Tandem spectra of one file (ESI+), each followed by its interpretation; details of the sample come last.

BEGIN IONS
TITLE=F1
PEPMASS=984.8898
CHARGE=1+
91.0539 12 C7H7+
93.0695 28 C7H9+
95.0852 100 C7H11+
97.1009 38 C7H13+
107.0853 23 C8H11+
109.1010 70 C8H13+
111.1167 20 C8H15+
121.1011 55 C9H13+
123.1168 33 C9H15+
133.1015 11 C10H13+
135.1169 45 C10H15+
137.1324 15 C10H17+
149.1325 26 C11H17+
151.1481 10 C11H19+
163.1483 11 C12H19+
247.2419 12 C18H31+
265.2523 25 C18H33O+
339.2884 8 C21H39O3+
601.5206 9 C39H69O4+
603.5358 24 C39H71O4+
685.6124 41 C45H81O4+
687.6297 10 C45H83O4+
END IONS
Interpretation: Lipid: TG 60:4 (C63H114O6, [M+NH4]+). tR 72.6 min.

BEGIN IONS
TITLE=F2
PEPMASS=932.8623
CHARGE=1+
95.0853 18 C7H11+
97.1009 10 C7H13+
109.1010 14 C8H13+
111.1167 5 C8H15+
121.1011 8 C9H13+
123.1168 7 C9H15+
135.1169 9 C10H15+
137.1326 4 C10H17+
149.1324 5 C11H17+
247.2423 6 C18H31+
265.2526 16 C18H33O+
293.2841 5 C20H37O+
549.4873 7 C35H65O4+
575.5040 5 C37H67O4+
577.5189 23 C37H69O4+
579.5343 4 C37H71O4+
603.5347 30 C39H71O4+
605.5509 41 C39H73O4+
631.5660 42 C41H75O4+
633.5818 100 C41H77O4+
659.5975 29 C43H79O4+
661.6143 9 C43H81O4+
END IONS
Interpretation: Lipid: TG 56:2 (C59H110O6, [M+NH4]+). tR 72.6 min.

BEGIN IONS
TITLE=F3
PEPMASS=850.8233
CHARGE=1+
95.0852 10 C7H11+
97.1007 4 C7H13+
109.1011 11 C8H13+
121.1015 3 C9H13+
123.1165 4 C9H15+
135.1172 3 C10H15+
137.1317 2 C10H17+
149.1326 3 C11H17+
151.1486 3 C11H19+
184.0733 8
239.2371 9 C16H31O+
247.2404 4
265.2523 11 C18H33O+
271.3421 2
313.2757 4
549.4893 13
551.5035 58 C35H67O4+
577.5186 100
579.5328 5
605.5459 6
617.1075 2
675.9778 2
END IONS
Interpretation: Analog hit: TG O-50:2 | [M+NH4]+ | delta +16.0313 | +CH4. That gives C54H104O5 ([M+NH4]+). The formula is firmer than the structure. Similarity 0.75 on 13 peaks. tR 72.6 min.

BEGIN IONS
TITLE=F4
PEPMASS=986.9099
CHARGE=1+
93.8955 4
95.0854 17 C7H11+
97.1011 11 C7H13+
109.1009 7 C8H13+
111.1171 5 C8H15+
121.1009 6 C9H13+
135.1172 9 C10H15+
177.1685 3
181.8801 4
243.9759 4
247.2432 5
265.2529 17 C18H33O+
339.2895 6 C21H39O3+
349.3479 9 C24H45O+
577.5312 6
603.5341 49 C39H71O4+
631.5600 6
659.5936 12
669.8958 6
687.6284 100 C45H83O4+
713.6468 8 C47H85O4+
978.3797 4
END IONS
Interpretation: Level 3: TG 60:3 | C63H116O6 | [M+NH4]+. tR 73.0 min.

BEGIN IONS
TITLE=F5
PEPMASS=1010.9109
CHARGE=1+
91.0539 33 C7H7+
93.0695 18 C7H9+
95.0853 40 C7H11+
97.1009 17 C7H13+
105.0697 24 C8H9+
109.1010 34 C8H13+
117.0696 20 C9H9+
119.0854 31 C9H11+
131.0855 30 C10H11+
133.1012 31 C10H13+
145.1011 17 C11H13+
201.1640 20 C15H21+
203.1795 37 C15H23+
269.2264 17 C20H29+
313.2527 21 C22H33O+
339.2886 17 C21H39O3+
425.3992 27 C27H53O3+
625.5187 52 C41H69O4+
663.6288 91 C43H83O4+
689.6437 100 C45H85O4+
709.6138 21 C47H81O4+
737.6439 38 C49H85O4+
END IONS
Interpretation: Lipid: TG 62:5 (C65H116O6, [M+NH4]+). tR 73.1 min.

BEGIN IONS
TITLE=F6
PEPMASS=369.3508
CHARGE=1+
95.0853 5 C7H11+
109.1011 6 C8H13+
121.1012 3 C9H13+
123.1169 4 C9H15+
135.1170 10 C10H15+
147.1170 15 C11H15+
149.1326 6 C11H17+
161.1326 13 C12H17+
163.1483 3 C12H19+
175.1483 6 C13H19+ loss of C14H26
189.1640 5 C14H21+ loss of C13H24
203.1797 4 C15H23+ loss of C12H22
215.1797 6 C16H23+ loss of C11H22
229.1952 3 C17H25+ loss of C10H20
233.2266 4 C17H29+ loss of C10H16
243.2109 7 C18H27+ loss of C9H18
247.2426 3 C18H31+ loss of C9H14
257.2265 5 C19H29+ loss of C8H16
259.2423 6 C19H31+ loss of C8H14
273.2581 4 C20H33+ loss of C7H12
287.2735 4 C21H35+ loss of C6H10
369.3520 100 C27H45+ (precursor)
END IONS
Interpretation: Ion formula C27H45+; adduct and structure open. Likely class: Steroids and steroid derivatives. Confidence 1.00. tR 73.1 min.

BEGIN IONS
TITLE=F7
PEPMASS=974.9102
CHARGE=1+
95.0853 28 C7H11+
97.1010 21 C7H13+
109.1009 20 C8H13+
111.1170 12 C8H15+
121.1013 12 C9H13+
123.1168 15 C9H15+
135.1172 11 C10H15+
265.2525 19 C18H33O+
311.2364 16 C22H31O+
577.5188 20 C37H69O4+
578.5231 32
591.5332 14 C38H71O4+
592.5387 25
606.5544 15
662.6172 18
674.6147 23
675.6277 44 C44H83O4+
676.6327 100
688.6328 15
690.6508 16
701.6439 18 C46H85O4+
702.6487 49
END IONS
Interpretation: [M+NH4]+ of TG 59:2, C62H116O6 (rule-based lipid annotation). Sum composition; the individual chains are not resolved. tR 73.4 min.

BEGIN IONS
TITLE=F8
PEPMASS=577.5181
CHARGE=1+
93.0698 4 C7H9+
95.0853 35 C7H11+
97.1010 16 C7H13+
107.0855 4 C8H11+
109.1011 25 C8H13+
111.1168 7 C8H15+
121.1012 14 C9H13+
123.1169 14 C9H15+
125.1325 3 C9H17+
135.1170 15 C10H15+
137.1327 6 C10H17+
139.1121 2 C9H15O+
149.1326 7 C11H17+
151.1483 5 C11H19+
163.1482 4 C12H19+
165.1638 3 C12H21+
177.1641 2 C13H21+
221.2267 3 C16H29+
239.2372 11 C16H31O+
247.2422 8 C18H31+
265.2527 17 C18H33O+
577.5189 100 C37H69O4+ (precursor)
END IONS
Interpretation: Ion formula C37H69O4+; adduct and structure open. Likely class: Glycerolipids. Confidence 1.00. tR 73.6 min.

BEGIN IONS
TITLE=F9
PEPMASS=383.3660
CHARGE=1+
95.0853 5 C7H11+
97.1009 2 C7H13+
109.1010 4 C8H13+
123.1169 4 C9H15+
149.1325 3 C11H17+
161.1326 4 C12H17+
163.1482 4 C12H19+
175.1482 6 C13H19+
177.1640 3 C13H21+
189.1641 7 C14H21+ loss of C14H26
203.1796 4 C15H23+ loss of C13H24
205.1953 3 C15H25+ loss of C13H22
217.1952 3 C16H25+ loss of C12H22
229.1952 4 C17H25+ loss of C11H22
257.2265 4 C19H29+ loss of C9H18
259.2422 3 C19H31+ loss of C9H16
271.2421 7 C20H31+ loss of C8H16
287.2733 4 C21H35+ loss of C7H12
301.2891 20 C22H37+ loss of C6H10
313.2889 13 C23H37+ loss of C5H10
327.0781 4
383.3671 100 C28H47+ (precursor)
END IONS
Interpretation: Ion formula C28H47+; adduct and structure open. Likely class: Steroids and steroid derivatives. Confidence 0.95. tR 73.7 min.

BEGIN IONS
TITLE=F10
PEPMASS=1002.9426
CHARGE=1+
95.0852 100 C7H11+
97.1006 35 C7H13+
109.1013 60 C8H13+
111.1165 28 C8H15+
117.0830 17
119.9673 24
121.1009 45 C9H13+
135.1171 27 C10H15+
164.0320 22
170.0585 18
189.8478 19
259.0379 18
336.8822 18
338.7982 20
359.9482 20
387.7473 18
554.4977 20
603.5335 27 C39H71O4+
617.5482 22 C40H73O4+
703.6642 76
729.6801 20
858.5191 20
END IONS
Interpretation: Level 3: TG 61:2 | C64H120O6 | [M+NH4]+. tR 73.9 min.

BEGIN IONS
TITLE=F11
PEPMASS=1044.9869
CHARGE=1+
95.0851 27 C7H11+
97.1009 13 C7H13+
109.1011 26 C8H13+
111.1172 11 C8H15+
121.1008 13 C9H13+
123.1165 19 C9H15+
135.1165 15 C10H15+
247.2427 10 C18H31+
265.2532 26 C18H33O+
603.5283 9
631.5646 53 C41H75O4+
633.5784 12
659.5951 59 C43H79O4+
661.6109 20 C43H81O4+
687.6343 9
689.6472 34 C45H85O4+
691.6611 8 C45H87O4+
715.6620 8 C47H87O4+
717.6751 52 C47H89O4+
743.6959 11
745.7054 100 C49H93O4+
773.7294 8
END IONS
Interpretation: Best ion formula, uncertain: C67H130NO6+. tR 74.7 min.

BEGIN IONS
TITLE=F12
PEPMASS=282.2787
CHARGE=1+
95.0852 16 C7H11+ loss of C11H25NO
97.0646 8 C6H9O+ loss of C12H27N
97.1009 26 C7H13+ loss of C11H23NO
100.0754 12 C5H10NO+ loss of C13H26
109.1009 13 C8H13+ loss of C10H23NO
111.0803 10 C7H11O+ loss of C11H25N
111.1167 19 C8H15+ loss of C10H21NO
114.0912 20 C6H12NO+ loss of C12H24
121.1011 15 C9H13+ loss of C9H23NO
123.1169 10 C9H15+ loss of C9H21NO
125.0961 9 C8H13O+ loss of C10H23N
128.1069 16 C7H14NO+ loss of C11H22
135.1169 23 C10H15+ loss of C8H21NO
142.1226 11 C8H16NO+ loss of C10H20
149.1324 21 C11H17+ loss of C7H19NO
156.1381 8 C9H18NO+ loss of C9H18
163.1483 12
170.1536 8 C10H20NO+ loss of C8H16
177.1640 10
247.2420 47 C18H31+ loss of H2O + NH3
265.2523 37 C18H33O+ loss of NH3
282.2791 100 C18H36NO+ (precursor)
END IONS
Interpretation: Lipid FA 18:1 amide (C18H35NO, [M+H]+), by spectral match. The chain is known only by its carbons and double bonds. Class: fatty acid amide. tR 75.1 min.

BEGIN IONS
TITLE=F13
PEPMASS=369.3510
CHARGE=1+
95.0852 3 C7H11+
109.1010 5 C8H13+
121.1011 3 C9H13+
123.1167 3 C9H15+
135.1168 8 C10H15+
147.1168 11 C11H15+
149.1324 5 C11H17+
161.1325 12 C12H17+
163.1481 3 C12H19+
175.1481 6 C13H19+ loss of C14H26
189.1639 5 C14H21+ loss of C13H24
203.1795 4 C15H23+ loss of C12H22
215.1794 6 C16H23+ loss of C11H22
229.1953 3 C17H25+ loss of C10H20
233.2264 4 C17H29+ loss of C10H16
243.2107 6 C18H27+ loss of C9H18
247.2423 3 C18H31+ loss of C9H14
257.2263 5 C19H29+ loss of C8H16
259.2419 5 C19H31+ loss of C8H14
273.2573 3 C20H33+ loss of C7H12
287.2731 4 C21H35+ loss of C6H10
369.3515 100 C27H45+ (precursor)
END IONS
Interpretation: Ion formula C27H45+; adduct and structure open. Likely class: Steroids and steroid derivatives. Confidence 1.00. tR 75.5 min.

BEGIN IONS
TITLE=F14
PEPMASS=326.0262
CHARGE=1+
222.9937 2
223.9778 3
224.9790 34 C8H5N2O2S2+ loss of C4H7NO2
266.0054 41 C10H8N3O2S2+ loss of C2H4O2
266.9895 100 C10H7N2O3S2+ loss of C2H5NO
END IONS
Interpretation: C12H12N3O4S2+ fits the precursor and fragments; [M+H]+ of C12H11N3O4S2. Structure not assigned. tR 75.8 min.

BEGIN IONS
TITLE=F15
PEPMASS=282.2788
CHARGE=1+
95.0853 7 C7H11+ loss of C11H25NO
97.1010 13 C7H13+ loss of C11H23NO
100.0755 5 C5H10NO+ loss of C13H26
109.1010 5 C8H13+ loss of C10H23NO
111.0804 5 C7H11O+ loss of C11H25N
111.1168 9 C8H15+ loss of C10H21NO
114.0913 9 C6H12NO+ loss of C12H24
121.1011 7 C9H13+ loss of C9H23NO
123.1167 4 C9H15+ loss of C9H21NO
125.0963 5 C8H13O+ loss of C10H23N
128.1071 8 C7H14NO+ loss of C11H22
135.1170 11 C10H15+ loss of C8H21NO
139.1119 4 C9H15O+ loss of C9H21N
142.1226 6 C8H16NO+ loss of C10H20
149.1325 11 C11H17+ loss of C7H19NO
156.1385 4 C9H18NO+ loss of C9H18
163.1483 7
170.1541 4 C10H20NO+ loss of C8H16
177.1641 5
247.2422 32 C18H31+ loss of H2O + NH3
265.2526 31 C18H33O+ loss of NH3
282.2793 100 C18H36NO+ (precursor)
END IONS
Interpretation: Lipid FA 18:1 amide (C18H35NO, [M+H]+), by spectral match. (fatty acid amide). tR 76.1 min.

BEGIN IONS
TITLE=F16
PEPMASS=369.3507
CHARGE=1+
95.0853 4 C7H11+
109.1012 5 C8H13+
121.1011 3 C9H13+
123.1170 3 C9H15+
135.1170 9 C10H15+
147.1169 10 C11H15+
149.1325 5 C11H17+
161.1326 12 C12H17+
163.1483 3 C12H19+
175.1481 6 C13H19+ loss of C14H26
189.1643 5 C14H21+ loss of C13H24
203.1796 4 C15H23+ loss of C12H22
215.1794 6 C16H23+ loss of C11H22
229.1945 3 C17H25+ loss of C10H20
233.2265 5 C17H29+ loss of C10H16
243.2112 5 C18H27+ loss of C9H18
247.2418 2 C18H31+ loss of C9H14
257.2265 5 C19H29+ loss of C8H16
259.2420 6 C19H31+ loss of C8H14
273.2578 3 C20H33+ loss of C7H12
287.2737 4 C21H35+ loss of C6H10
369.3520 100 C27H45+ (precursor)
END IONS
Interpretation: Ion formula C27H45+; adduct and structure open. Likely class: Steroids and steroid derivatives. Confidence 1.00. tR 76.5 min.

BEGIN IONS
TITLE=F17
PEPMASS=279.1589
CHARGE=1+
95.0851 37 C7H11+ loss of C9H12O4
107.0843 15
108.1185 17
109.1003 20 C8H13+ loss of C8H10O4
121.1018 26 C9H13+ loss of C7H10O4
135.1164 29 C10H15+ loss of C6H8O4
149.0233 100 C8H5O3+ loss of C8H18O
191.1056 19
191.1422 19 C13H19O+ loss of C3H4O3
201.0467 62
261.1635 17
END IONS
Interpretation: C16H23O4+; most likely C16H22O4 as [M+H]+. No structure assigned. Likely class: Benzene and substituted derivatives. Confidence 0.94. tR 78.1 min.
Ranked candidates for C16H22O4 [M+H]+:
- 18% Dibutyl phthalate, CCCCOC(=O)c1ccccc1C(=O)OCCCC
- 82% none of these

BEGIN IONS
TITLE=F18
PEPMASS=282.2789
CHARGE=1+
95.0853 8 C7H11+ loss of C11H25NO
97.1010 12 C7H13+ loss of C11H23NO
100.0755 5 C5H10NO+ loss of C13H26
109.1010 7 C8H13+ loss of C10H23NO
111.0806 5 C7H11O+ loss of C11H25N
111.1168 9 C8H15+ loss of C10H21NO
114.0912 11 C6H12NO+ loss of C12H24
121.1011 6 C9H13+ loss of C9H23NO
125.0963 4 C8H13O+ loss of C10H23N
128.1070 6 C7H14NO+ loss of C11H22
135.1169 11 C10H15+ loss of C8H21NO
139.1119 4 C9H15O+ loss of C9H21N
142.1228 5 C8H16NO+ loss of C10H20
149.1325 9 C11H17+ loss of C7H19NO
156.1385 4 C9H18NO+ loss of C9H18
163.1481 6
170.1537 4 C10H20NO+ loss of C8H16
177.1638 5
184.1698 4 C11H22NO+ loss of C7H14
247.2422 34 C18H31+ loss of H2O + NH3
265.2526 30 C18H33O+ loss of NH3
282.2792 100 C18H36NO+ (precursor)
END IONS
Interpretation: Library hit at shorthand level: FA 18:1 amide | C18H35NO | [M+H]+. Class: fatty acid amide. tR 78.2 min.

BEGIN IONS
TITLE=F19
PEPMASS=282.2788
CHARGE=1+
95.0852 8 C7H11+ loss of C11H25NO
97.1009 13 C7H13+ loss of C11H23NO
100.0754 5 C5H10NO+ loss of C13H26
109.1010 7 C8H13+ loss of C10H23NO
111.0803 5 C7H11O+ loss of C11H25N
111.1166 10 C8H15+ loss of C10H21NO
114.0913 9 C6H12NO+ loss of C12H24
121.1010 7 C9H13+ loss of C9H23NO
123.1168 4 C9H15+ loss of C9H21NO
128.1068 8 C7H14NO+ loss of C11H22
135.1169 11 C10H15+ loss of C8H21NO
139.1118 5 C9H15O+ loss of C9H21N
142.1226 6 C8H16NO+ loss of C10H20
149.1323 10 C11H17+ loss of C7H19NO
156.1383 5 C9H18NO+ loss of C9H18
163.1481 7
170.1539 4 C10H20NO+ loss of C8H16
177.1638 5
191.1796 4
247.2421 33 C18H31+ loss of H2O + NH3
265.2523 30 C18H33O+ loss of NH3
282.2790 100 C18H36NO+ (precursor)
END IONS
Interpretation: Lipid FA 18:1 amide (C18H35NO, [M+H]+), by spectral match. Class: fatty acid amide. tR 79.2 min.

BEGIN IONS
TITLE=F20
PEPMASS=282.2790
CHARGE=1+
95.0852 8 C7H11+ loss of C11H25NO
97.0646 4 C6H9O+ loss of C12H27N
97.1010 13 C7H13+ loss of C11H23NO
100.0754 5 C5H10NO+ loss of C13H26
109.1010 7 C8H13+ loss of C10H23NO
111.0803 5 C7H11O+ loss of C11H25N
111.1168 9 C8H15+ loss of C10H21NO
114.0912 10 C6H12NO+ loss of C12H24
121.1011 6 C9H13+ loss of C9H23NO
125.0961 4 C8H13O+ loss of C10H23N
128.1069 8 C7H14NO+ loss of C11H22
135.1168 10 C10H15+ loss of C8H21NO
139.1117 4 C9H15O+ loss of C9H21N
142.1225 6 C8H16NO+ loss of C10H20
149.1324 10 C11H17+ loss of C7H19NO
156.1381 5 C9H18NO+ loss of C9H18
163.1481 8
177.1638 4
191.1794 4
247.2422 35 C18H31+ loss of H2O + NH3
265.2525 28 C18H33O+ loss of NH3
282.2791 100 C18H36NO+ (precursor)
END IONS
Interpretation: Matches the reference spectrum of FA 18:1 amide: C18H35NO, ion [M+H]+. Belongs to fatty acid amide. tR 80.2 min.

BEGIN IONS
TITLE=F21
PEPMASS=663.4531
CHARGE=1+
439.2031 14 C26H32O4P+
495.2654 100 C30H40O4P+ loss of C12H24
551.3285 68 C34H48O4P+ loss of C8H16
607.3909 19 C38H56O4P+ loss of C4H8
END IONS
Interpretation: C42H63O4P, seen as [M+H]+. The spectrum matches Tris(2,4-di-tert-butylphenyl)phosphate, CC(C)(C)c1ccc(OP(=O)(Oc2ccc(C(C)(C)C)cc2C(C)(C)C)Oc2ccc(C(C)(C)C)cc2C(C)(C)C)c(C(C)(C)C)c1 (MSI level 2). Compound class: Organic acids and derivatives / Organic phosphoric acids and derivatives. tR 80.5 min.

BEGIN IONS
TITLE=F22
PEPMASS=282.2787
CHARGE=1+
95.0852 8 C7H11+ loss of C11H25NO
97.1009 12 C7H13+ loss of C11H23NO
100.0755 6 C5H10NO+ loss of C13H26
109.1011 7 C8H13+ loss of C10H23NO
111.0804 5 C7H11O+ loss of C11H25N
111.1168 10 C8H15+ loss of C10H21NO
114.0912 11 C6H12NO+ loss of C12H24
121.1011 8 C9H13+ loss of C9H23NO
123.1167 4 C9H15+ loss of C9H21NO
125.0962 5 C8H13O+ loss of C10H23N
128.1070 9 C7H14NO+ loss of C11H22
135.1169 10 C10H15+ loss of C8H21NO
142.1227 6 C8H16NO+ loss of C10H20
149.1325 10 C11H17+ loss of C7H19NO
156.1384 4 C9H18NO+ loss of C9H18
163.1482 7
170.1539 4 C10H20NO+ loss of C8H16
177.1637 5
191.1799 4
247.2422 34 C18H31+ loss of H2O + NH3
265.2526 31 C18H33O+ loss of NH3
282.2792 100 C18H36NO+ (precursor)
END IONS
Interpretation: FA 18:1 amide, C18H35NO, [M+H]+ (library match). Class: fatty acid amide. tR 81.2 min.

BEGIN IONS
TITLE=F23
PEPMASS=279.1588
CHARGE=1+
95.0852 30 C7H11+ loss of C9H12O4
143.8187 18
149.0234 100 C8H5O3+ loss of C8H18O
149.1341 23
191.1057 32 C12H15O2+ loss of C4H8O2
201.0464 64
250.9751 15
END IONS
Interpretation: C16H23O4+; most likely C16H22O4 as [M+H]+. No structure assigned. Likely class: Benzene and substituted derivatives. Confidence 0.91. tR 83.2 min.
Ranked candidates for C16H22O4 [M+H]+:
- 30% Dibutyl phthalate, CCCCOC(=O)c1ccccc1C(=O)OCCCC
- 4% Diisobutyl phthalate, CC(C)COC(=O)c1ccccc1C(=O)OCC(C)C
- 3% Octyl hydrogen phthalate, CCCCCCCCOC(=O)c1ccccc1C(=O)O
- 63% none of these

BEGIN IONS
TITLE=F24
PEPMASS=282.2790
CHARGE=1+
95.0853 8 C7H11+ loss of C11H25NO
97.1009 12 C7H13+ loss of C11H23NO
100.0755 5 C5H10NO+ loss of C13H26
109.1010 7 C8H13+ loss of C10H23NO
111.0805 4 C7H11O+ loss of C11H25N
111.1168 10 C8H15+ loss of C10H21NO
114.0913 11 C6H12NO+ loss of C12H24
121.1011 8 C9H13+ loss of C9H23NO
123.1169 5 C9H15+ loss of C9H21NO
125.0961 4 C8H13O+ loss of C10H23N
128.1069 8 C7H14NO+ loss of C11H22
135.1169 11 C10H15+ loss of C8H21NO
139.1115 4 C9H15O+ loss of C9H21N
142.1227 6 C8H16NO+ loss of C10H20
149.1325 9 C11H17+ loss of C7H19NO
156.1384 5 C9H18NO+ loss of C9H18
163.1483 7
170.1536 4 C10H20NO+ loss of C8H16
177.1638 5
247.2422 33 C18H31+ loss of H2O + NH3
265.2525 30 C18H33O+ loss of NH3
282.2792 100 C18H36NO+ (precursor)
END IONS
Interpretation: FA 18:1 amide, C18H35NO, [M+H]+ (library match). Double-bond position and branching are not determined. Class: fatty acid amide. tR 83.3 min.

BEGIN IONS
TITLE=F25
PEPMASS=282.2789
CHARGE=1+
95.0860 5 C7H11+ loss of C11H25NO
97.1300 3
123.0834 2
128.0751 3
135.0716 3
137.1583 4
139.1303 2
142.0464 3
151.1191 3
163.1718 2
170.1455 4
177.1184 4
184.1315 4
191.2246 3
198.1415 4
212.2342 3
223.2570 2
226.2632 3
240.2086 2
247.2383 53
265.2523 100 C18H33O+ loss of NH3
266.1526 2
END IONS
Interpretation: Ion formula C18H36NO+; adduct and structure open. Likely class: Fatty Acyls. Confidence 1.00. tR 84.3 min.

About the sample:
Sample origin: Homo sapiens
Instrument: LTQ Orbitrap Velos
Preparation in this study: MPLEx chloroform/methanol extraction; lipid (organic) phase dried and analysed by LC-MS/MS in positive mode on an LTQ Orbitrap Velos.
Time: 0 hours
Treatment: MERS-CoV delta4b mutant infection
Material: Calu-3 2B4 cells
Method: lipidomics, positive mode
Title: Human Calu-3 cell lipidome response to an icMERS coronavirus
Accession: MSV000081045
